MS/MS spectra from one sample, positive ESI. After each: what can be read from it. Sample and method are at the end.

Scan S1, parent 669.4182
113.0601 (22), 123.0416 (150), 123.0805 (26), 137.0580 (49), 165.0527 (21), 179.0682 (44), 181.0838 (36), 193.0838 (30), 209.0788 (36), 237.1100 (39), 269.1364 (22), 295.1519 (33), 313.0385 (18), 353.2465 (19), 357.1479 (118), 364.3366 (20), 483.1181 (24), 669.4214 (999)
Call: C34H62NaO11+; most likely C34H62O11 as [M+Na]+. No structure assigned. This ion alone may not settle the call. Estimated probability 0.93. Retention 10.4 min.

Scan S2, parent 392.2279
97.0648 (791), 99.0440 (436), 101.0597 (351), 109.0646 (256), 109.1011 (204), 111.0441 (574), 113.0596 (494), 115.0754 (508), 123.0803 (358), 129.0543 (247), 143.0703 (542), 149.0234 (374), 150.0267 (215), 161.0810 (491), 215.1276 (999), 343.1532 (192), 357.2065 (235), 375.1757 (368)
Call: Assigned ions: 215.1276 C11H19O4+, 111.0441 C6H7O2+, 97.0648 C6H9O+. C18H34NO8+; most likely C18H30O8 as [M+NH4]+. No structure assigned. Estimated probability 0.94. Retention 9.5 min.

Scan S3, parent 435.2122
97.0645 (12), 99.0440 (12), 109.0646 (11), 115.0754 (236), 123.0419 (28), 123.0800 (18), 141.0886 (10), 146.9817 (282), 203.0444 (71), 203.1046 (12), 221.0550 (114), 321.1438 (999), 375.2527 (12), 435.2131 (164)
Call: Fragments: 321.1438 C12H27NaO6P+, 146.9817 C2H5NaO4P+. C18H37NaO8P+; most likely C18H37O8P as [M+Na]+. No structure assigned. Likely class: Organic phosphoric acids and derivatives. Estimated probability 0.98. Retention 10.2 min.
Structure candidates for C18H37O8P [M+Na]+, most likely first: bis(2-butoxyethyl) 2-(4-oxobutoxy)ethyl phosphate, CCCCOCCOP(=O)(OCCOCCCC)OCCOCCCC=O 11% | CCCCOCCOP(=O)(OCCOCCCC)OCCOC(=O)CCC (in silico) 8% | CCCCOCCOP(=O)(OCCOCCCC)OCCOC(=O)C(C)C (in silico) 3% | not listed 78%

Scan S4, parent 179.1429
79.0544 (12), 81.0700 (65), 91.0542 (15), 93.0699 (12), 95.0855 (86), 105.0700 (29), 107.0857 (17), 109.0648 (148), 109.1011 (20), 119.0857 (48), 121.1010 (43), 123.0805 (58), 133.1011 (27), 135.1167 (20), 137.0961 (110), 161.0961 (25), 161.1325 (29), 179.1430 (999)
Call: Fragments: 137.0961 C9H13O+, 109.0648 C7H9O+, 95.0855 C7H11+. Composition C12H19O+; not identified further. Estimated probability 1.00. Retention 9.5 min.

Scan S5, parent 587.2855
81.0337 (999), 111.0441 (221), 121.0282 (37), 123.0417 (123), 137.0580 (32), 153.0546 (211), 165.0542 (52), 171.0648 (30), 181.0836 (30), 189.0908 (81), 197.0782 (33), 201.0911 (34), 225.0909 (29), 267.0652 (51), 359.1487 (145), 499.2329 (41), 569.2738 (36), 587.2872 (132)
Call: Main product ions: 359.1487 C20H23O6+, 189.0908 C12H13O2+, 165.0542 C9H9O3+, 153.0546 C8H9O3+, 111.0441 C6H7O2+, 81.0337 C5H5O+. Composition C32H43O10+; not identified further. Estimated probability 0.99. Retention 9.6 min.

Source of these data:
Source given for the study: environmental samples
MS platform: Q Exactive
Study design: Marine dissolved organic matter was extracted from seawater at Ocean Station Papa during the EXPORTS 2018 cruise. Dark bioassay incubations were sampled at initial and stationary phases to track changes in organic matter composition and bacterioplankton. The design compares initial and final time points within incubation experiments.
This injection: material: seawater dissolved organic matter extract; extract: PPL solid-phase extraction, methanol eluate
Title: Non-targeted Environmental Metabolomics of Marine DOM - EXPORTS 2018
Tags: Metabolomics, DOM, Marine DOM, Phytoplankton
